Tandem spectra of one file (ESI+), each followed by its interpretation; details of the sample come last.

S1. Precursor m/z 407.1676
vs, >60%: m/z 89.059 [C4H9O2+] / 124.999 [C2H6O4P+] / 133.086 / 169.026 [C4H10O5P+]
m, 5-25%: m/z 177.112 [C8H17O4+] / 213.052 [C6H14O6P+] / 231.062 [C6H16O7P+] / 257.078 [C8H18O7P+] / 261.130 / 275.110
ID: C14H32O11P+; most likely C14H31O11P as [M+H]+. No structure assigned. RT 2.3 min.
Possible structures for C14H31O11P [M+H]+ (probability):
  O=P(O)(O)OCCOCCOCCOCCOCCOCCOCCO (in silico), p=20%
  something else, p=80%

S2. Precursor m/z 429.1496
vs, >60%: m/z 349.182 [C14H30NaO8+ (loss of HPO3)] / 429.148 [precursor]
s, 25-60%: m/z 411.138 [C14H29NaO10P+ (loss of H2O)]
m, 5-25%: m/z 245.112
w, <5%: m/z 331.172 [C14H28NaO7+ (loss of H3PO4)] / 350.185 / 367.112
ID: C14H31NaO11P+; most likely C14H31O11P as [M+Na]+. No structure assigned. RT 2.3 min.
Possible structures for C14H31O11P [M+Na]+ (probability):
  O=P(O)(O)OCCOCCOCCOCCOCCOCCOCCO (in silico), p=23%
  something else, p=77%

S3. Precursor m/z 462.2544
vs, >60%: m/z 133.085 / 283.174 [C12H27O7+]
s, 25-60%: m/z 89.059 [C4H9O2+] / 177.112 [C8H17O4+]
m, 5-25%: m/z 107.070 [C4H11O3+] / 195.122 [C8H19O5+] / 239.148 [C10H23O6+]
w, <5%: m/z 151.096 / 444.123 / 444.182
ID: C18H40NO12+; most likely C18H36O12 as [M+NH4]+. No structure assigned. Class: Organooxygen compounds. RT 2.4 min.
Possible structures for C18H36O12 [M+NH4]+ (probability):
  OCCOCCOCCOCCOCCOCCOC1OC(CO)C(O)C(O)C1O (in silico), p=20%
  something else, p=80%

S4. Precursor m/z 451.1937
vs, >60%: m/z 89.059 [C4H9O2+] / 124.999 [C2H6O4P+] / 133.085 / 169.026 [C4H10O5P+]
m, 5-25%: m/z 177.112 [C8H17O4+] / 213.052 [C6H14O6P+] / 231.062 [C6H16O7P+] / 257.078 [C8H18O7P+] / 301.104 [C10H22O8P+] / 451.191 [precursor]
ID: C16H36O12P+; most likely C16H35O12P as [M+H]+. No structure assigned. RT 2.6 min.
Possible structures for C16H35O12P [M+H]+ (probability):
  O=P(O)(O)OCCOCCOCCOCCOCCOCCOCCOCCO (in silico), p=10%
  O=P(O)(OCCOCCOCCOCCO)OCCOCCOCCOCCO (in silico), p=6%
  something else, p=84%

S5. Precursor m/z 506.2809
vs, >60%: m/z 89.059 [C4H9O2+] / 133.085
s, 25-60%: m/z 177.111 [C8H17O4+] / 327.200 [C14H31O8+]
m, 5-25%: m/z 107.071 [C4H11O3+] / 221.138 [C10H21O5+] / 239.148 [C10H23O6+] / 283.174 [C12H27O7+]
w, <5%: m/z 305.159
ID: C20H44NO13+; most likely C20H40O13 as [M+NH4]+. No structure assigned. Class: Organooxygen compounds. RT 2.8 min.
Possible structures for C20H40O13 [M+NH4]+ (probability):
  OCCOCCOCCOCCOCCOCCOCCOC1OC(CO)C(O)C(O)C1O (in silico), p=20%
  something else, p=80%

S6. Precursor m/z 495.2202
vs, >60%: m/z 89.059 [C4H9O2+] / 124.999 [C2H6O4P+] / 133.086 / 169.026 [C4H10O5P+]
m, 5-25%: m/z 177.112 [C8H17O4+] / 213.052 [C6H14O6P+] / 257.078 [C8H18O7P+] / 301.104 [C10H22O8P+] / 349.183 [C16H29O8+] / 495.214 [precursor]
ID: C18H40O13P+; most likely C18H39O13P as [M+H]+. No structure assigned. RT 2.9 min.
Possible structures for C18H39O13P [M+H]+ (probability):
  O=P(O)(O)OCCOCCOCCOCCOCCOCCOCCOCCOCCO (in silico), p=19%
  tris[2-[2-(2-hydroxyethoxy)ethoxy]ethyl] phosphate, O=P(OCCOCCOCCO)(OCCOCCOCCO)OCCOCCOCCO, p=5%
  something else, p=76%

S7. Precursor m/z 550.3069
vs, >60%: m/z 89.059 [C4H9O2+] / 133.085
s, 25-60%: m/z 177.112 [C8H17O4+]
m, 5-25%: m/z 107.070 [C4H11O3+] / 283.174 [C12H27O7+] / 327.200 [C14H31O8+] / 371.226 [C16H35O9+]
w, <5%: m/z 87.044 / 221.138 [C10H21O5+] / 239.148
ID: C22H48NO14+; most likely C22H44O14 as [M+NH4]+. No structure assigned. Class: Organooxygen compounds. RT 3.0 min.
Possible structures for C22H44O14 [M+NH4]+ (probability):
  OCCOCCOCCOCCOCCOCCOCCOCCOC1OC(CO)C(O)C(O)C1O (in silico), p=20%
  something else, p=80%

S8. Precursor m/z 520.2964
vs, >60%: m/z 89.059 [C4H9O2+] / 133.085
s, 25-60%: m/z 177.112 [C8H17O4+] / 371.226 [C16H35O9+]
m, 5-25%: m/z 107.070 [C4H11O3+] / 283.174 [C12H27O7+] / 327.200 [C14H31O8+]
w, <5%: m/z 134.089 / 221.138 [C10H21O5+] / 372.230
ID: C21H46NO13+; most likely C21H42O13 as [M+NH4]+. No structure assigned. Class: Organooxygen compounds. RT 3.2 min.
Possible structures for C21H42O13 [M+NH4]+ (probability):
  OCCOCCOCCOCCOCCOCCOCCOCCOC1OCC(O)C(O)C1O (in silico), p=10%
  OCCOCCOCCOCCOCCOCCOCCOCCOC1OC(CO)C(O)C1O (in silico), p=5%
  something else, p=85%

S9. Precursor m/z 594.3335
vs, >60%: m/z 89.059 [C4H9O2+] / 133.085
s, 25-60%: m/z 177.112 [C8H17O4+]
m, 5-25%: m/z 107.070 [C4H11O3+] / 415.253 [C18H39O10+]
w, <5%: m/z 87.044 / 221.138 / 239.148 / 327.200 / 371.228
ID: C24H52NO15+; most likely C24H48O15 as [M+NH4]+. No structure assigned. Class: Organooxygen compounds. RT 3.2 min.
Possible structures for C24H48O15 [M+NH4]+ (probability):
  OCCOCCOCCOCCOCCOCCOCCOCCOCCOC1OC(CO)C(O)C(O)C1O (in silico), p=21%
  something else, p=79%

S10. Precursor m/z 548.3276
vs, >60%: m/z 89.059 [C4H9O2+] / 133.085
s, 25-60%: m/z 177.112 [C8H17O4+] / 371.226 [C16H35O9+]
m, 5-25%: m/z 107.070 [C4H11O3+] / 134.089 / 221.137 [C10H21O5+] / 283.174 [C12H27O7+] / 327.199 [C14H31O8+] / 372.229
ID: C23H50NO13+; most likely C23H46O13 as [M+NH4]+. No structure assigned. RT 3.3 min.
Possible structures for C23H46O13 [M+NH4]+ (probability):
  O=C(O)CCOCCOCCOCCOCCOCCOCCOCCOCCOCCOCCO, p=20%
  COC(=O)COCCOCCOCCOCCOCCOCCOCCOCCOCCOCCO, p=12%
  O=COCCOCCOCCOCCOCCOCCOCCOCCOCCOCCOCCO (in silico), p=11%
  something else, p=57%

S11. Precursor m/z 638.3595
vs, >60%: m/z 89.059 [C4H9O2+] / 133.085
s, 25-60%: m/z 177.111 [C8H17O4+]
m, 5-25%: m/z 87.044 [C4H7O2+] / 107.070 [C4H11O3+] / 134.089
w, <5%: m/z 90.062 / 131.070 / 221.137 [C10H21O5+] / 459.278 [C20H43O11+]
ID: C26H56NO16+; most likely C26H52O16 as [M+NH4]+. No structure assigned. RT 3.3 min.
Possible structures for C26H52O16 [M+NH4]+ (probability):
  OCCOCCOCCOCCOCCOCCOCCOCCOCCOCCOC1OC(CO)C(O)C(O)C1O (in silico), p=18%
  OCCOCCOCCOCCOCCOCCOCCOCCOCCOCCOCC1OC(O)C(O)C(O)C1O, p=4%
  something else, p=78%

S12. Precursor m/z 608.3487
vs, >60%: m/z 89.059 [C4H9O2+] / 133.085
s, 25-60%: m/z 177.112 [C8H17O4+]
m, 5-25%: m/z 107.070 [C4H11O3+] / 459.278 [C20H43O11+]
w, <5%: m/z 87.044 [C4H7O2+] / 131.070 [C6H11O3+] / 221.137 / 239.148 / 283.175
ID: C25H54NO15+; most likely C25H50O15 as [M+NH4]+. No structure assigned. Class: Organooxygen compounds. RT 3.6 min.
Possible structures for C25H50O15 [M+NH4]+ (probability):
  OCCOCCOCCOCCOCCOCCOCCOCCOCCOCCOC1OCC(O)C(O)C1O (in silico), p=13%
  OCCOCCOCCOCCOCCOCCOCCOCCOCCOCCOC1OC(CO)C(O)C1O (in silico), p=6%
  O=C(O)OCCOCCOCCOCCOCCOCCOCCOCCOCCOCCOCCOCCO, p=4%
  something else, p=77%

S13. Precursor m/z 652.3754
vs, >60%: m/z 89.059 [C4H9O2+] / 133.085
s, 25-60%: m/z 177.112 [C8H17O4+]
m, 5-25%: m/z 87.044 [C4H7O2+] / 107.070 [C4H11O3+]
w, <5%: m/z 131.070 [C6H11O3+] / 134.088 / 175.097 / 221.137 / 503.304
ID: C27H58NO16+; most likely C27H54O16 as [M+NH4]+. No structure assigned. Class: Organooxygen compounds. RT 3.8 min.
Possible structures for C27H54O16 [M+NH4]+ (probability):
  OCCOCCOCCOCCOCCOCCOCCOCCOCCOCCOCCOC1OCC(O)C(O)C1O (in silico), p=13%
  OCCOCCOCCOCCOCCOCCOCCOCCOCCOCCOCCOC1OC(CO)C(O)C1O (in silico), p=3%
  COC(=O)C(O)C(O)COCCOCCOCCOCCOCCOCCOCCOCCOCCOCCOCCO (in silico), p=3%
  something else, p=81%

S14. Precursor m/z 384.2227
vs, >60%: m/z 103.038 [C4H7O3+] / 133.085 / 384.220 [precursor]
s, 25-60%: m/z 87.044 [C4H7O2+] / 89.059 [C4H9O2+] / 131.070 [C6H11O3+] / 147.065 [C6H11O4+]
m, 5-25%: m/z 175.096 [C8H15O4+] / 177.112 [C8H17O4+] / 191.091 [C8H15O5+]
ID: C16H34NO9+; most likely C16H30O9 as [M+NH4]+. No structure assigned. RT 4.0 min.
Possible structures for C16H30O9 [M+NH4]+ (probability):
  O=C1COCCOCCOCCOCCOCCOCCOCCO1 (in silico), p=19%
  something else, p=81%

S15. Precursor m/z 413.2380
vs, >60%: m/z 87.043 [C4H7O2+]
m, 5-25%: m/z 89.059 [C4H9O2+] / 133.085
w, <5%: m/z 131.069
ID: C18H37O10+; most likely C18H36O10 as [M+H]+. No structure assigned. RT 4.1 min.
Possible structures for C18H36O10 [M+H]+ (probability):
  CC(=O)OCCOCCOCCOCCOCCOCCOCCOCCO (in silico), p=15%
  OCCOCCOCCOC=COCCOCCOCCOCCOCCO, p=8%
  COC(=O)CCOCCOCCOCCOCCOCCOCCOCCO, p=7%
  something else, p=70%

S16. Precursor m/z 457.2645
vs, >60%: m/z 87.044 [C4H7O2+]
m, 5-25%: m/z 89.059 [C4H9O2+] / 133.085
w, <5%: m/z 103.039 / 107.070 / 131.070 / 177.112
ID: The ion is C20H41O11+. Class: Organooxygen compounds. RT 4.3 min.

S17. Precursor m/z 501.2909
vs, >60%: m/z 87.044 [C4H7O2+]
m, 5-25%: m/z 89.059 [C4H9O2+] / 133.085
w, <5%: m/z 107.070 / 131.069
ID: The ion is C22H45O12+. RT 4.5 min.

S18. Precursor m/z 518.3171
vs, >60%: m/z 87.044 [C4H7O2+]
s, 25-60%: m/z 89.059 [C4H9O2+] / 133.085
m, 5-25%: m/z 131.033 / 131.070 [C6H11O3+] / 177.111 [C8H17O4+]
w, <5%: m/z 88.047 / 219.122 [C10H19O5+]
ID: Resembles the [M+NH4]+ spectrum of undecaethylene glycol (OCCOCCOCCOCCOCCOCCOCCOCCOCCOCCOCCO, m/z 520.3328); the precursor differs by -H2. Formula C22H44O12, [M+NH4]+. Suggests two fewer hydrogens (one more ring or double bond). The scaffold is a hypothesis. RT 4.5 min.

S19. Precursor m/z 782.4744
vs, >60%: m/z 89.059 [C4H9O2+] / 133.085
s, 25-60%: m/z 87.043 [C4H7O2+] / 103.038 [C4H7O3+]
m, 5-25%: m/z 107.070 [C4H11O3+] / 131.070 [C6H11O3+] / 147.065 [C6H11O4+] / 175.095 [C8H15O4+] / 177.111 [C8H17O4+]
w, <5%: m/z 143.069 [C7H11O3+]
ID: C34H72NO18+; most likely C34H68O18 as [M+NH4]+. No structure assigned. RT 4.6 min.

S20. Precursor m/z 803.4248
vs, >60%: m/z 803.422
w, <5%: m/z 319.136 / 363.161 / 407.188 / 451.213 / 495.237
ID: No confident match or formula. RT 4.7 min.

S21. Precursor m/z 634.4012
vs, >60%: m/z 87.044 [C4H7O2+]
s, 25-60%: m/z 89.059 [C4H9O2+] / 133.085
m, 5-25%: m/z 131.070 [C6H11O3+] / 177.111 [C8H17O4+]
w, <5%: m/z 107.069 / 175.095 / 219.122
ID: C28H60NO14+; most likely C28H56O14 as [M+NH4]+. No structure assigned. Class: Carboxylic acids and derivatives. RT 4.8 min.
Possible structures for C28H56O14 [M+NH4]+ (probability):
  CCOCCOCCOCCOCCOCCOCCOCCOCCOCCOCCOCCOCCOC(C)=O, p=34%
  CC(C)(C)OC(=O)COCCOCCOCCOCCOCCOCCOCCOCCOCCOCCOCCO, p=32%
  something else, p=34%

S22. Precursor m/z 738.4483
vs, >60%: m/z 87.044 [C4H7O2+]
s, 25-60%: m/z 89.059 [C4H9O2+] / 133.085
m, 5-25%: m/z 131.070 [C6H11O3+] / 177.111 [C8H17O4+]
w, <5%: m/z 107.070 / 117.091 / 219.123
ID: C32H68NO17+; most likely C32H64O17 as [M+NH4]+. No structure assigned. Class: Organooxygen compounds. RT 5.1 min.
Possible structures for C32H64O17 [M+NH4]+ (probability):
  CC(=O)OCCOCCOCCOCCOCCOCCOCCOCCOCCOCCOCCOCCOCCOCCOCCO, p=44%
  something else, p=56%

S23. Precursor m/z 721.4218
vs, >60%: m/z 87.044 [C4H7O2+]
s, 25-60%: m/z 89.059 [C4H9O2+] / 133.085
m, 5-25%: m/z 131.070 [C6H11O3+]
w, <5%: m/z 107.070 / 177.112 / 437.231
ID: The ion is C32H65O17+. Another ion of the same compound would help confirm this. RT 5.1 min.

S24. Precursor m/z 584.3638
vs, >60%: m/z 214.143 [C11H20NO3+]
s, 25-60%: m/z 89.059 [C4H9O2+] / 133.085 / 170.117 [C9H16NO2+] / 215.127 [C11H19O4+]
m, 5-25%: m/z 108.947 / 152.973 / 153.091 [C9H13O2+] / 259.153 [C13H23O5+] / 303.179 [C15H27O6+]
ID: The ion is C27H54NO12+. RT 5.3 min.

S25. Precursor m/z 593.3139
vs, >60%: m/z 593.312 [precursor]
w, <5%: m/z 531.311 [C25H48NaO10+ (loss of CH2O3)] / 532.313 / 547.308 [C25H48NaO11+ (loss of CH2O2)] / 548.311 / 575.301 [C26H48NaO12+ (loss of H2O)]
ID: C26H50NaO13+; most likely C26H50O13 as [M+Na]+. No structure assigned. Another ion of the same compound would help confirm this. RT 5.5 min.

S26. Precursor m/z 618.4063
vs, >60%: m/z 187.132 [C10H19O3+]
s, 25-60%: m/z 89.059 [C4H9O2+] / 133.085 / 169.121 [C10H17O2+]
m, 5-25%: m/z 103.075 [C5H11O2+]
w, <5%: m/z 107.070 / 125.095 / 147.101 [C7H15O3+] / 177.111 [C8H17O4+] / 184.073
ID: C28H60NO13+; most likely C28H56O13 as [M+NH4]+. No structure assigned. Class: Fatty Acyls. RT 5.8 min.
Possible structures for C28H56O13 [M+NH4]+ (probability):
  O=C(CCCCCCCO)OCCOCCOCCOCCOCCOCCOCCOCCOCCOCCO (in silico), p=16%
  CCCCCC(O)CC(=O)OCCOCCOCCOCCOCCOCCOCCOCCOCCOCCO (in silico), p=4%
  something else, p=80%

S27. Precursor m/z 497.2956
vs, >60%: m/z 215.127 [C11H19O4+]
m, 5-25%: m/z 89.059 [C4H9O2+] / 133.085 / 259.153 [C13H23O5+] / 303.179 [C15H27O6+]
w, <5%: m/z 125.096 / 197.117 / 241.143 / 347.205
ID: C23H45O11+; most likely C23H44O11 as [M+H]+. No structure assigned. RT 5.9 min.
Possible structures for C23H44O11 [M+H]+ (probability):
  O=C(CCCCCCCC(=O)OCCOCCOCCOCCO)OCCOCCOCCO (in silico), p=8%
  O=C(O)CCCCCCCC(=O)OCCOCCOCCOCCOCCOCCOCCO (in silico), p=5%
  something else, p=87%

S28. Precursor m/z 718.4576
vs, >60%: m/z 215.127 [C11H19O4+]
s, 25-60%: m/z 259.153 [C13H23O5+]
m, 5-25%: m/z 89.059 [C4H9O2+] / 133.085 / 241.143 [C13H21O4+] / 303.179 [C15H27O6+]
w, <5%: m/z 197.117 / 316.785 / 347.207 / 563.425
ID: C33H68NO15+; most likely C33H64O15 as [M+NH4]+. No structure assigned. RT 6.2 min.

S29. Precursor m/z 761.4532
vs, >60%: m/z 215.127 [C11H19O4+]
m, 5-25%: m/z 89.059 [C4H9O2+] / 133.085 / 197.116 [C11H17O3+] / 259.153 [C13H23O5+] / 303.180 [C15H27O6+] / 513.702
w, <5%: m/z 264.180 / 418.268 / 563.194
ID: C35H69O17+; most likely C35H68O17 as [M+H]+. No structure assigned. RT 6.3 min.
Possible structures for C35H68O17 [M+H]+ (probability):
  O=C(O)CCCCCCCC(=O)OCCOCCOCCOCCOCCOCCOCCOCCOCCOCCOCCOCCOCCO (in silico), p=19%
  something else, p=81%

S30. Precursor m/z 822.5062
vs, >60%: m/z 215.127 [C11H19O4+]
m, 5-25%: m/z 89.059 [C4H9O2+] / 133.085 / 241.142 [C13H21O4+] / 259.153 [C13H23O5+] / 303.180 [C15H27O6+]
w, <5%: m/z 87.043 / 177.111 / 347.202
ID: C37H76NO18+; most likely C37H72O18 as [M+NH4]+. No structure assigned. RT 6.4 min.
Possible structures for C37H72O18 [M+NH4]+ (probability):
  O=C(O)CCCCCCCC(=O)OCCOCCOCCOCCOCCOCCOCCOCCOCCOCCOCCOCCOCCOCCO (in silico), p=17%
  something else, p=83%

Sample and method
Source given for the study: environmental samples
Mass spectrometer: LTQ Orbitrap Elite
Material: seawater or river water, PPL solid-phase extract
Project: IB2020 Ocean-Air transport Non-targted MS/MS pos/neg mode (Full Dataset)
